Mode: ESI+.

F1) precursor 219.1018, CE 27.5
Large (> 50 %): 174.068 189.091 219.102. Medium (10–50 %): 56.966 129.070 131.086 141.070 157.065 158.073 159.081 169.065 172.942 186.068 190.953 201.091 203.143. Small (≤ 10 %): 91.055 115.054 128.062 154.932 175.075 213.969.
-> The ion is C13H15O3+. (p = 1.00).
Peak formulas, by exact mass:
219.102 C13H15O3+ precursor
201.091 C13H13O2+ (H2O lost)
189.091 C12H13O2+ (CH2O lost)
186.068 C12H10O2+•
175.075 C11H11O2+ (C2H4O lost)
174.068 C11H10O2+•
169.065 C12H9O+ (CH6O2 lost)
159.081 C11H11O+ (C2H4O2 lost)
158.073 C11H10O+•
157.065 C11H9O+ (C2H6O2 lost)
141.070 C11H9+ (C2H6O3 lost)
131.086 C10H11+ (C3H4O3 lost)
129.070 C10H9+ (C3H6O3 lost)
115.054 C9H7+
91.055 C7H7+

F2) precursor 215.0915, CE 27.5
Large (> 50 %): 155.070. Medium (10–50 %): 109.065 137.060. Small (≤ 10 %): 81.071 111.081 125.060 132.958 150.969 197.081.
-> C10H15O5+; most likely C10H14O5 as [M+H]+. No structure assigned. (p = 0.96).
Peak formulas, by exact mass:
197.081 C10H13O4+ (H2O lost)
155.070 C8H11O3+ (C2H4O2 lost)
137.060 C8H9O2+ (C2H6O3 lost)
125.060 C7H9O2+ (C3H6O3 lost)
111.081 C7H11O+
109.065 C7H9O+
81.071 C6H9+

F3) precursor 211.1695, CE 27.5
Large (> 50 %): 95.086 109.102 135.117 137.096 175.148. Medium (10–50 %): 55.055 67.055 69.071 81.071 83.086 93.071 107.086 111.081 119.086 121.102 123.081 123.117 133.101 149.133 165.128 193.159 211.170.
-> The ion is C13H23O2+. (p = 1.00).
Peak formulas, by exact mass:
211.170 C13H23O2+ precursor
193.159 C13H21O+ (H2O lost)
175.148 C13H19+ (2 H2O lost)
165.128 C11H17O+ (C2H6O lost)
149.133 C11H17+ (C2H6O2 lost)
137.096 C9H13O+ (C4H10O lost)
135.117 C10H15+ (C3H8O2 lost)
133.101 C10H13+ (C3H10O2 lost)
123.117 C9H15+ (C4H8O2 lost)
123.081 C8H11O+ (C5H12O lost)
121.102 C9H13+ (C4H10O2 lost)
111.081 C7H11O+
109.102 C8H13+
107.086 C8H11+
95.086 C7H11+
93.071 C7H9+
83.086 C6H11+
81.071 C6H9+
69.071 C5H9+
67.055 C5H7+
55.055 C4H7+

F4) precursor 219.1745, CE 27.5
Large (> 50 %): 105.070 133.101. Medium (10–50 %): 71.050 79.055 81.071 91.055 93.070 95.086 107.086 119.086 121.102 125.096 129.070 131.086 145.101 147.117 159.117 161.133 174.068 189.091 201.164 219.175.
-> The ion is C15H23O+. (p = 1.00).
Peak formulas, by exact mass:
219.175 C15H23O+ precursor
201.164 C15H21+ (H2O lost)
161.133 C12H17+ (C3H6O lost)
159.117 C12H15+ (C3H8O lost)
147.117 C11H15+ (C4H8O lost)
145.101 C11H13+ (C4H10O lost)
133.101 C10H13+ (C5H10O lost)
131.086 C10H11+ (C5H12O lost)
125.096 C8H13O+ (C7H10 lost)
121.102 C9H13+ (C6H10O lost)
119.086 C9H11+
107.086 C8H11+
105.070 C8H9+
95.086 C7H11+
93.070 C7H9+
91.055 C7H7+
81.071 C6H9+
79.055 C6H7+
71.050 C4H7O+

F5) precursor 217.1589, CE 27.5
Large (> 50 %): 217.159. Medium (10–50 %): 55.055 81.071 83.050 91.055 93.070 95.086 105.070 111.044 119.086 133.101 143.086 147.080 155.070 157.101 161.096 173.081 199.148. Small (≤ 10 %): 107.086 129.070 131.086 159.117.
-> The ion is C15H21O+. (p = 1.00).
Peak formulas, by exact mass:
217.159 C15H21O+ precursor
199.148 C15H19+ (H2O lost)
161.096 C11H13O+ (C4H8 lost)
159.117 C12H15+ (C3H6O lost)
157.101 C12H13+ (C3H8O lost)
147.080 C10H11O+ (C5H10 lost)
143.086 C11H11+ (C4H10O lost)
133.101 C10H13+ (C5H8O lost)
131.086 C10H11+ (C5H10O lost)
129.070 C10H9+ (C5H12O lost)
119.086 C9H11+ (C6H10O lost)
107.086 C8H11+
105.070 C8H9+
95.086 C7H11+
93.070 C7H9+
91.055 C7H7+
83.050 C5H7O+
81.071 C6H9+
55.055 C4H7+

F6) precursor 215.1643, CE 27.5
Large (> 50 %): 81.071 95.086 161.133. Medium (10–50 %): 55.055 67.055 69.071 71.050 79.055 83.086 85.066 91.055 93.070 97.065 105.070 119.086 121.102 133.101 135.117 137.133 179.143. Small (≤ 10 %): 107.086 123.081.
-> C12H23O3+; most likely C12H22O3 as [M+H]+. No structure assigned. (p = 0.91).
Peak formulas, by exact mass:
179.143 C12H19O+ (2 H2O lost)
161.133 C12H17+ (3 H2O lost)
137.133 C10H17+ (C2H6O3 lost)
135.117 C10H15+ (C2H8O3 lost)
133.101 C10H13+ (C2H10O3 lost)
121.102 C9H13+ (C3H10O3 lost)
119.086 C9H11+ (C3H12O3 lost)
107.086 C8H11+
105.070 C8H9+
97.065 C6H9O+
95.086 C7H11+
93.070 C7H9+
91.055 C7H7+
85.066 C5H9O+
83.086 C6H11+
81.071 C6H9+
79.055 C6H7+
71.050 C4H7O+
69.071 C5H9+
67.055 C5H7+
55.055 C4H7+

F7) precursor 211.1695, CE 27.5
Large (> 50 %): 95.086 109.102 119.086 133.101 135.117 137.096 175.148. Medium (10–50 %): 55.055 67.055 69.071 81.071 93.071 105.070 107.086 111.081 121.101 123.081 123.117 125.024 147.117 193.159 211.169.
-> The ion is C13H23O2+. (p = 1.00).
Peak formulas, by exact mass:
211.169 C13H23O2+ precursor
193.159 C13H21O+ (H2O lost)
175.148 C13H19+ (2 H2O lost)
147.117 C11H15+ (C2H8O2 lost)
137.096 C9H13O+ (C4H10O lost)
135.117 C10H15+ (C3H8O2 lost)
133.101 C10H13+ (C3H10O2 lost)
123.117 C9H15+ (C4H8O2 lost)
123.081 C8H11O+ (C5H12O lost)
121.101 C9H13+ (C4H10O2 lost)
111.081 C7H11O+
109.102 C8H13+
107.086 C8H11+
105.070 C8H9+
95.086 C7H11+
93.071 C7H9+
81.071 C6H9+
69.071 C5H9+
67.055 C5H7+
55.055 C4H7+

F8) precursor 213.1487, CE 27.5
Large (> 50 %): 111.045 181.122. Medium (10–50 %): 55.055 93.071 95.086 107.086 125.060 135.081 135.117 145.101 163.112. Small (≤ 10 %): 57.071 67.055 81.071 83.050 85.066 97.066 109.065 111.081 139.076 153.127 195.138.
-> The ion is C12H21O3+. (p = 1.00).
Peak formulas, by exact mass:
195.138 C12H19O2+ (H2O lost)
181.122 C11H17O2+ (CH4O lost)
163.112 C11H15O+ (CH6O2 lost)
153.127 C10H17O+ (C2H4O2 lost)
145.101 C11H13+ (CH8O3 lost)
139.076 C8H11O2+ (C4H10O lost)
135.117 C10H15+ (C2H6O3 lost)
135.081 C9H11O+ (C3H10O2 lost)
125.060 C7H9O2+ (C5H12O lost)
111.081 C7H11O+
111.045 C6H7O2+
109.065 C7H9O+
107.086 C8H11+
97.066 C6H9O+
95.086 C7H11+
93.071 C7H9+
85.066 C5H9O+
83.050 C5H7O+
81.071 C6H9+
67.055 C5H7+
57.071 C4H9+
55.055 C4H7+

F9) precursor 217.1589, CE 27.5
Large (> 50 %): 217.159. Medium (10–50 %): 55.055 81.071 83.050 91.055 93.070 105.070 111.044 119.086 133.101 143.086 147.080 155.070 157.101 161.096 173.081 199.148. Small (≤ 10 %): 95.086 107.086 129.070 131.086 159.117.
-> The ion is C15H21O+. (p = 0.99).
Peak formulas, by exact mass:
217.159 C15H21O+ precursor
199.148 C15H19+ (H2O lost)
161.096 C11H13O+ (C4H8 lost)
159.117 C12H15+ (C3H6O lost)
157.101 C12H13+ (C3H8O lost)
147.080 C10H11O+ (C5H10 lost)
143.086 C11H11+ (C4H10O lost)
133.101 C10H13+ (C5H8O lost)
131.086 C10H11+ (C5H10O lost)
129.070 C10H9+ (C5H12O lost)
119.086 C9H11+ (C6H10O lost)
107.086 C8H11+
105.070 C8H9+
95.086 C7H11+
93.070 C7H9+
91.055 C7H7+
83.050 C5H7O+
81.071 C6H9+
55.055 C4H7+

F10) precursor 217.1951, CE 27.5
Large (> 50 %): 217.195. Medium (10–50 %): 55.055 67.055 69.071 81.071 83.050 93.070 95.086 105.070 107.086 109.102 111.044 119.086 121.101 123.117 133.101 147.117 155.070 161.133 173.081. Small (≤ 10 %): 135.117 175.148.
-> The ion is C16H25+. (p = 1.00).
Peak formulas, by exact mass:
217.195 C16H25+ precursor
175.148 C13H19+ (C3H6 lost)
161.133 C12H17+ (C4H8 lost)
147.117 C11H15+ (C5H10 lost)
135.117 C10H15+ (C6H10 lost)
133.101 C10H13+ (C6H12 lost)
123.117 C9H15+ (C7H10 lost)
121.101 C9H13+ (C7H12 lost)
119.086 C9H11+ (C7H14 lost)
109.102 C8H13+
107.086 C8H11+
105.070 C8H9+
95.086 C7H11+
93.070 C7H9+
81.071 C6H9+
69.071 C5H9+
67.055 C5H7+
55.055 C4H7+

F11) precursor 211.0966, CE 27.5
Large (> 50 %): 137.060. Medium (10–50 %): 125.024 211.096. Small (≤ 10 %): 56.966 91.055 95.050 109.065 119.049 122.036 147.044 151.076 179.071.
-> C11H15O4+; most likely C11H14O4 as [M+H]+. No structure assigned. Class: Phenols. (p = 0.84).
Candidates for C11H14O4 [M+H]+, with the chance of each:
COC(=O)CCc1ccc(O)c(OC)c1, p=0.49
other, p=0.51
Peak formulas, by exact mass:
211.096 C11H15O4+ precursor
179.071 C10H11O3+ (CH4O lost)
151.076 C9H11O2+ (C2H4O2 lost)
147.044 C9H7O2+ (C2H8O2 lost)
137.060 C8H9O2+ (C3H6O2 lost)
125.024 C6H5O3+ (C5H10O lost)
119.049 C8H7O+ (C3H8O3 lost)
95.050 C6H7O+
91.055 C7H7+

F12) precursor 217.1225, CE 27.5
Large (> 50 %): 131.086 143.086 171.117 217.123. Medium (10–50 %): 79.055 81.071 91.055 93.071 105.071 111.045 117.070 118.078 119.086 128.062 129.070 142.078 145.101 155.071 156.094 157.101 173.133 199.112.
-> The ion is C14H17O2+. (p = 1.00).
Peak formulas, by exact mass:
217.123 C14H17O2+ precursor
199.112 C14H15O+ (H2O lost)
173.133 C13H17+ (CO2 lost)
171.117 C13H15+ (CH2O2 lost)
157.101 C12H13+ (C2H4O2 lost)
156.094 C12H12+•
145.101 C11H13+ (C3H4O2 lost)
143.086 C11H11+ (C3H6O2 lost)
142.078 C11H10+•
131.086 C10H11+ (C4H6O2 lost)
129.070 C10H9+ (C4H8O2 lost)
128.062 C10H8+•
119.086 C9H11+ (C5H6O2 lost)
118.078 C9H10+•
117.070 C9H9+
111.045 C6H7O2+
105.071 C8H9+
93.071 C7H9+
91.055 C7H7+
81.071 C6H9+
79.055 C6H7+

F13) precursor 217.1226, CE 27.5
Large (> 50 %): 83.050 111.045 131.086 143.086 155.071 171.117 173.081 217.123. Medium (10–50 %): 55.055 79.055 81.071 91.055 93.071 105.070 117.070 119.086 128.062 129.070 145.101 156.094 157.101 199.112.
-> The ion is C14H17O2+. (p = 0.99).
Peak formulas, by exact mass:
217.123 C14H17O2+ precursor
199.112 C14H15O+ (H2O lost)
171.117 C13H15+ (CH2O2 lost)
157.101 C12H13+ (C2H4O2 lost)
156.094 C12H12+•
145.101 C11H13+ (C3H4O2 lost)
143.086 C11H11+ (C3H6O2 lost)
131.086 C10H11+ (C4H6O2 lost)
129.070 C10H9+ (C4H8O2 lost)
128.062 C10H8+•
119.086 C9H11+ (C5H6O2 lost)
117.070 C9H9+
111.045 C6H7O2+
105.070 C8H9+
93.071 C7H9+
91.055 C7H7+
83.050 C5H7O+
81.071 C6H9+
79.055 C6H7+
55.055 C4H7+

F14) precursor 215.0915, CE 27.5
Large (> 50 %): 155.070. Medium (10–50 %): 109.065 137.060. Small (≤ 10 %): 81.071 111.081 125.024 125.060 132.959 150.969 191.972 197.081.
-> C10H15O5+; most likely C10H14O5 as [M+H]+. No structure assigned. (p = 0.95).
Peak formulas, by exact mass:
197.081 C10H13O4+ (H2O lost)
155.070 C8H11O3+ (C2H4O2 lost)
137.060 C8H9O2+ (C2H6O3 lost)
125.060 C7H9O2+ (C3H6O3 lost)
111.081 C7H11O+
109.065 C7H9O+
81.071 C6H9+

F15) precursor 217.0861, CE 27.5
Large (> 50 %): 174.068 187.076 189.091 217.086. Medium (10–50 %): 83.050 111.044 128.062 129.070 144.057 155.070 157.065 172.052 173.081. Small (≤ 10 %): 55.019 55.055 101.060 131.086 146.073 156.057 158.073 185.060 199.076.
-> The ion is C13H13O3+. (p = 1.00).
Peak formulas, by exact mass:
217.086 C13H13O3+ precursor
199.076 C13H11O2+ (H2O lost)
189.091 C12H13O2+ (CO lost)
187.076 C12H11O2+ (CH2O lost)
185.060 C12H9O2+ (CH4O lost)
174.068 C11H10O2+•
172.052 C11H8O2+•
157.065 C11H9O+ (C2H4O2 lost)
144.057 C10H8O+•
131.086 C10H11+ (C3H2O3 lost)
129.070 C10H9+ (C3H4O3 lost)
128.062 C10H8+•
111.044 C6H7O2+
101.060 C5H9O2+
83.050 C5H7O+
55.055 C4H7+
55.019 C3H3O+

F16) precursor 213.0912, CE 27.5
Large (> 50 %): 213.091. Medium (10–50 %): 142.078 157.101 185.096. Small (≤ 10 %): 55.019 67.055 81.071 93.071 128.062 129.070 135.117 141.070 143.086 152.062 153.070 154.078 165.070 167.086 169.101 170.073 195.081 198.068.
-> The ion is C14H13O2+. (p = 1.00).
Peak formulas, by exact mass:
213.091 C14H13O2+ precursor
198.068 C13H10O2+•
195.081 C14H11O+ (H2O lost)
185.096 C13H13O+ (CO lost)
170.073 C12H10O+•
169.101 C13H13+ (CO2 lost)
167.086 C13H11+ (CH2O2 lost)
165.070 C13H9+ (CH4O2 lost)
157.101 C12H13+ (C2O2 lost)
154.078 C12H10+•
153.070 C12H9+ (C2H4O2 lost)
152.062 C12H8+•
143.086 C11H11+ (C3H2O2 lost)
142.078 C11H10+•
141.070 C11H9+ (C3H4O2 lost)
129.070 C10H9+ (C4H4O2 lost)
128.062 C10H8+•
93.071 C7H9+
81.071 C6H9+
67.055 C5H7+
55.019 C3H3O+

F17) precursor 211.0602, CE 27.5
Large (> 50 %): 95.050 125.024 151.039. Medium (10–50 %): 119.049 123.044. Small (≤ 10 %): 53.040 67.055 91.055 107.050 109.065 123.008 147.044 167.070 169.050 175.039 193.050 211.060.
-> The ion is C10H11O5+. (p = 1.00).
Peak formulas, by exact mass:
211.060 C10H11O5+ precursor
169.050 C8H9O4+ (C2H2O lost)
151.039 C8H7O3+ (C2H4O2 lost)
147.044 C9H7O2+ (CH2O2 + H2O lost)
125.024 C6H5O3+ (C4H6O2 lost)
123.044 C7H7O2+ (C3H4O3 lost)
119.049 C8H7O+ (C2H4O4 lost)
95.050 C6H7O+
91.055 C7H7+
67.055 C5H7+

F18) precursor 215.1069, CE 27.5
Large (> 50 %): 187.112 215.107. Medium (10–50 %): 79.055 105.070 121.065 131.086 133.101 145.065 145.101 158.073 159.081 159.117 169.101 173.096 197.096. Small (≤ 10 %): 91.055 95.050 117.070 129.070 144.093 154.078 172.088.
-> The ion is C14H15O2+. (p = 1.00).
Peak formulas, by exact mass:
215.107 C14H15O2+ precursor
197.096 C14H13O+ (H2O lost)
187.112 C13H15O+ (CO lost)
173.096 C12H13O+ (C2H2O lost)
172.088 C12H12O+•
169.101 C13H13+ (CH2O2 lost)
159.117 C12H15+ (C2O2 lost)
159.081 C11H11O+ (C3H4O lost)
158.073 C11H10O+•
154.078 C12H10+•
145.101 C11H13+ (C3H2O2 lost)
145.065 C10H9O+ (C4H6O lost)
144.093 C11H12+•
133.101 C10H13+ (C4H2O2 lost)
131.086 C10H11+ (C4H4O2 lost)
129.070 C10H9+ (C4H6O2 lost)
121.065 C8H9O+ (C6H6O lost)
117.070 C9H9+ (C5H6O2 lost)
105.070 C8H9+
95.050 C6H7O+
91.055 C7H7+
79.055 C6H7+

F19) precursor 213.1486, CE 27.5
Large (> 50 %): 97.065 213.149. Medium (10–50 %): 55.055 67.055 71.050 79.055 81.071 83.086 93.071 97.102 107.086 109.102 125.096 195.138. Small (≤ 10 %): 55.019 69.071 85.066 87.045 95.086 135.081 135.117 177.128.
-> The ion is C12H21O3+. (p = 1.00).
Peak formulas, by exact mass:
213.149 C12H21O3+ precursor
195.138 C12H19O2+ (H2O lost)
177.128 C12H17O+ (2 H2O lost)
135.117 C10H15+ (C2H6O3 lost)
135.081 C9H11O+ (C3H10O2 lost)
125.096 C8H13O+ (C4H8O2 lost)
109.102 C8H13+
107.086 C8H11+
97.102 C7H13+
97.065 C6H9O+
95.086 C7H11+
93.071 C7H9+
87.045 C4H7O2+
85.066 C5H9O+
83.086 C6H11+
81.071 C6H9+
79.055 C6H7+
71.050 C4H7O+
69.071 C5H9+
67.055 C5H7+
55.055 C4H7+
55.019 C3H3O+

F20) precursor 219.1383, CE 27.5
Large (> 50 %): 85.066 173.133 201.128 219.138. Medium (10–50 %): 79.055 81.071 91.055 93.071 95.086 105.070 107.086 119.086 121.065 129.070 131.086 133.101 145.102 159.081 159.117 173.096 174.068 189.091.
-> The ion is C14H19O2+. (p = 1.00).
Candidates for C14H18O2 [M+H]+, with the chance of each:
C=C1CCCC2CC3OC(=O)C(=C)C3CC12, p=0.07
C=C(C)C1CC=C(C2CC=CC(=O)O2)CC1, p=0.03
other, p=0.90
Peak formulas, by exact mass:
219.138 C14H19O2+ precursor
201.128 C14H17O+ (H2O lost)
189.091 C12H13O2+ (C2H6 lost)
173.133 C13H17+ (CH2O2 lost)
173.096 C12H13O+ (C2H6O lost)
159.117 C12H15+ (C2H4O2 lost)
159.081 C11H11O+ (C3H8O lost)
145.102 C11H13+ (C3H6O2 lost)
133.101 C10H13+ (C4H6O2 lost)
131.086 C10H11+ (C4H8O2 lost)
129.070 C10H9+ (C4H10O2 lost)
121.065 C8H9O+ (C6H10O lost)
119.086 C9H11+
107.086 C8H11+
105.070 C8H9+
95.086 C7H11+
93.071 C7H9+
91.055 C7H7+
85.066 C5H9O+
81.071 C6H9+
79.055 C6H7+

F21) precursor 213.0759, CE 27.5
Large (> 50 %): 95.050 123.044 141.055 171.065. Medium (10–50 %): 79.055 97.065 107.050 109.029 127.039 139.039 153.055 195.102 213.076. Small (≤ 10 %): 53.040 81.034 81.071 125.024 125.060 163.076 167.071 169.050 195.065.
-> C10H13O5+; most likely C10H12O5 as [M+H]+. No structure assigned. (p = 0.77).
Peak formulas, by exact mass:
213.076 C10H13O5+ precursor
195.065 C10H11O4+ (H2O lost)
171.065 C8H11O4+ (C2H2O lost)
169.050 C8H9O4+ (C2H4O lost)
167.071 C9H11O3+ (CH2O2 lost)
153.055 C8H9O3+ (C2H4O2 lost)
141.055 C7H9O3+ (C3H4O2 lost)
139.039 C7H7O3+ (C3H6O2 lost)
127.039 C6H7O3+ (C4H6O2 lost)
125.060 C7H9O2+ (C3H4O3 lost)
125.024 C6H5O3+ (C4H8O2 lost)
123.044 C7H7O2+ (C3H6O3 lost)
109.029 C6H5O2+
107.050 C7H7O+
97.065 C6H9O+
95.050 C6H7O+
81.071 C6H9+
81.034 C5H5O+
79.055 C6H7+
53.040 C4H5+

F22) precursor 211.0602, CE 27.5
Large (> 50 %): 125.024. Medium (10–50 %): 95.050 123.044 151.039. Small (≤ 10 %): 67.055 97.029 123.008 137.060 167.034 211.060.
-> The ion is C10H11O5+. (p = 1.00).
Peak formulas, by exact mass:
211.060 C10H11O5+ precursor
167.034 C8H7O4+ (C2H4O lost)
151.039 C8H7O3+ (C2H4O2 lost)
125.024 C6H5O3+ (C4H6O2 lost)
123.044 C7H7O2+ (C3H4O3 lost)
97.029 C5H5O2+
95.050 C6H7O+
67.055 C5H7+

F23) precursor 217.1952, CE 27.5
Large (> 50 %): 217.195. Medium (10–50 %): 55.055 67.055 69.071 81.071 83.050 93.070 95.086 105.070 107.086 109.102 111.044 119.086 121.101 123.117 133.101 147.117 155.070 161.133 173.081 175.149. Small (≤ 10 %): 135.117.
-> The ion is C16H25+. (p = 1.00).
Peak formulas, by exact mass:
217.195 C16H25+ precursor
175.149 C13H19+ (C3H6 lost)
161.133 C12H17+ (C4H8 lost)
147.117 C11H15+ (C5H10 lost)
135.117 C10H15+ (C6H10 lost)
133.101 C10H13+ (C6H12 lost)
123.117 C9H15+ (C7H10 lost)
121.101 C9H13+ (C7H12 lost)
119.086 C9H11+ (C7H14 lost)
109.102 C8H13+
107.086 C8H11+
105.070 C8H9+
95.086 C7H11+
93.070 C7H9+
81.071 C6H9+
69.071 C5H9+
67.055 C5H7+
55.055 C4H7+

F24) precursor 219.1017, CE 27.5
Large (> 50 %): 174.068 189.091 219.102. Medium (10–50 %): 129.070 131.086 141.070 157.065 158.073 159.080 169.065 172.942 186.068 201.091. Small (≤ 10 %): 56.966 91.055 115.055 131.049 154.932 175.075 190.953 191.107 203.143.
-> The ion is C13H15O3+. (p = 1.00).
Peak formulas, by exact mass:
219.102 C13H15O3+ precursor
201.091 C13H13O2+ (H2O lost)
191.107 C12H15O2+ (CO lost)
189.091 C12H13O2+ (CH2O lost)
186.068 C12H10O2+•
175.075 C11H11O2+ (C2H4O lost)
174.068 C11H10O2+•
169.065 C12H9O+ (CH6O2 lost)
159.080 C11H11O+ (C2H4O2 lost)
158.073 C11H10O+•
157.065 C11H9O+ (C2H6O2 lost)
141.070 C11H9+ (C2H6O3 lost)
131.086 C10H11+ (C3H4O3 lost)
131.049 C9H7O+ (C4H8O2 lost)
129.070 C10H9+ (C3H6O3 lost)
115.055 C9H7+
91.055 C7H7+

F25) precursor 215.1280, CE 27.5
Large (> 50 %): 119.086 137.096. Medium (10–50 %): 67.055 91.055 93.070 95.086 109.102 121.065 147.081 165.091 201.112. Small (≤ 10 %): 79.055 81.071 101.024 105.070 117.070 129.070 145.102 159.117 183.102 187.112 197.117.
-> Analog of 10-Methoxy-10-oxodecanoic acid (COC(=O)CCCCCCCCC(=O)O); mass difference -2.0157, -H2. Formula C11H18O4, [M+H]+. The link is tentative. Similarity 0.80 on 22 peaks.
Peak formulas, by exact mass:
201.112 C10H17O4+ (CH2 lost)
183.102 C10H15O3+ (CH4O lost)
165.091 C10H13O2+ (CH6O2 lost)
147.081 C10H11O+ (CH8O3 lost)
137.096 C9H13O+ (C2H6O3 lost)
129.070 C10H9+ (CH10O4 lost)
119.086 C9H11+ (C2H8O4 lost)
117.070 C9H9+ (C2H10O4 lost)
109.102 C8H13+
105.070 C8H9+
95.086 C7H11+
93.070 C7H9+
91.055 C7H7+
81.071 C6H9+
79.055 C6H7+
67.055 C5H7+

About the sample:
Study organism: Osmanthus fragrans
Instrument: Q Exactive
Study: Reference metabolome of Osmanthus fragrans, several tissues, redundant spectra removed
